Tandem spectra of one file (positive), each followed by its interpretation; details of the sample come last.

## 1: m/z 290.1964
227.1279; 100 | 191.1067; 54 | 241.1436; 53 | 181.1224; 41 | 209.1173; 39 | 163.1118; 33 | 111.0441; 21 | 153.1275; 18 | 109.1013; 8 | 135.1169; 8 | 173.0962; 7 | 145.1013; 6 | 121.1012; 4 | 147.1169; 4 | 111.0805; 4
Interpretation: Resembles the [M+NH4]+ spectrum of 4-Oxododecanedioic acid (O=C(O)CCCCCCCC(=O)CCC(=O)O, m/z 262.1649); the precursor differs by +C2H4. (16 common, 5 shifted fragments) Ion C14H28NO5+, neutral C14H24O5. The formula is firmer than the structure. tR 543 s.
Assigned peaks: 109.1013 C8H13+; 111.0441 C6H7O2+; 111.0805 C7H11O+; 121.1012 C9H13+; 135.1169 C10H15+; 145.1013 C11H13+; 147.1169 C11H15+; 153.1275 C10H17O+; 163.1118 C11H15O+; 173.0962 C12H13O+; 181.1224 C11H17O2+; 191.1067 C12H15O2+ (C2H13NO3 lost); 209.1173 C12H17O3+ (C2H11NO2 lost); 227.1279 C12H19O4+ (C2H9NO lost)

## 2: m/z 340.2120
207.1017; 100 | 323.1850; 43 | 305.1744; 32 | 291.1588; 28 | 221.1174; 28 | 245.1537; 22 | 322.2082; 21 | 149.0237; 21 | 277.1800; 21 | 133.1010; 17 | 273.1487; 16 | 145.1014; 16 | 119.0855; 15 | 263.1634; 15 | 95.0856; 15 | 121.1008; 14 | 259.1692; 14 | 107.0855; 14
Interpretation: Likely formula C18H26O5 ([M+NH4]+, ion C18H30NO5+). Confidence 0.88. tR 548 s.
Assigned peaks: 95.0856 C7H11+; 107.0855 C8H11+; 119.0855 C9H11+; 121.1008 C9H13+; 145.1014 C11H13+; 149.0237 C8H5O3+; 207.1017 C12H15O3+; 221.1174 C13H17O3+; 245.1537 C16H21O2+ (C2H9NO3 lost); 259.1692 C17H23O2+ (CH7NO3 lost); 263.1634 C16H23O3+ (C2H7NO2 lost); 273.1487 C17H21O3+ (CH9NO2 lost); 277.1800 C17H25O3+ (CH5NO2 lost); 291.1588 C17H23O4+ (CH7NO lost); 305.1744 C18H25O4+ (H2O + NH3 lost); 323.1850 C18H27O5+ (NH3 lost)

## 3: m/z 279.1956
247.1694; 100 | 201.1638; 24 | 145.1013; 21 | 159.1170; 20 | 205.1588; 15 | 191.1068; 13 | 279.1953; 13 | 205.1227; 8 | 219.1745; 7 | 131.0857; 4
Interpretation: Level 3: related to the [M+H]+ ion of Methyl jasmonate, CCC=CCC1C(=O)CCC1CC(=O)OC, with +C4H6 (+54.0470 Da). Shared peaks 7, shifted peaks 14. Likely C17H26O3, observed as [M+H]+. The scaffold is a hypothesis. tR 544 s.
Assigned peaks: 131.0857 C10H11+; 145.1013 C11H13+; 159.1170 C12H15+; 191.1068 C12H15O2+ (C5H12O lost); 201.1638 C15H21+ (C2H6O3 lost); 205.1227 C13H17O2+ (C4H10O lost); 205.1588 C14H21O+ (C3H6O2 lost); 219.1745 C15H23O+ (C2H4O2 lost); 247.1694 C16H23O2+ (CH4O lost); 279.1953 C17H27O3+ precursor

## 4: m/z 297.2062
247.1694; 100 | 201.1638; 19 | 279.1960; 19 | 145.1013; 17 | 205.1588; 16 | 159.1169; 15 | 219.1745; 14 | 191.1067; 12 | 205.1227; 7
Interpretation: The ion is C17H29O4+. Confidence 1.00. tR 544 s.
Assigned peaks: 145.1013 C11H13+; 159.1169 C12H15+; 201.1638 C15H21+ (C2H8O4 lost); 205.1588 C14H21O+ (C3H8O3 lost); 219.1745 C15H23O+ (C2H6O3 lost); 247.1694 C16H23O2+ (CH6O2 lost); 279.1960 C17H27O3+ (H2O lost)

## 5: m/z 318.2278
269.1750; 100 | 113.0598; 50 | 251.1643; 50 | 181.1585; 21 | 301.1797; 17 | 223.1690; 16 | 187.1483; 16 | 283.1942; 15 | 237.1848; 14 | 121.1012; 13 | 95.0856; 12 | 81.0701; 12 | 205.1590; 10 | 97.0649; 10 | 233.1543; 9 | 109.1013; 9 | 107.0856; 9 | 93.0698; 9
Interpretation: Likely formula C16H28O5 ([M+NH4]+, ion C16H32NO5+). Confidence 0.97. tR 544 s.
Assigned peaks: 81.0701 C6H9+; 93.0698 C7H9+; 95.0856 C7H11+; 97.0649 C6H9O+; 107.0856 C8H11+; 109.1013 C8H13+; 113.0598 C6H9O2+; 121.1012 C9H13+; 181.1585 C12H21O+; 187.1483 C14H19+; 205.1590 C14H21O+; 223.1690 C14H23O2+ (C2H9NO3 lost); 233.1543 C15H21O2+ (CH11NO3 lost); 237.1848 C15H25O2+ (CH7NO3 lost); 251.1643 C15H23O3+ (CH9NO2 lost); 269.1750 C15H25O4+ (CH7NO lost)

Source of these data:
Source given for the study: Ocean Environmental Samples
Instrument: Q Exactive
Study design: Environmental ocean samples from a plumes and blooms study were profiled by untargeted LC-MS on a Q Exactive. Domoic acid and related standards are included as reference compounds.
Method: Q Exactive LC-MS
Project: 220420 PlumesBlooms EnvMetabOrbi
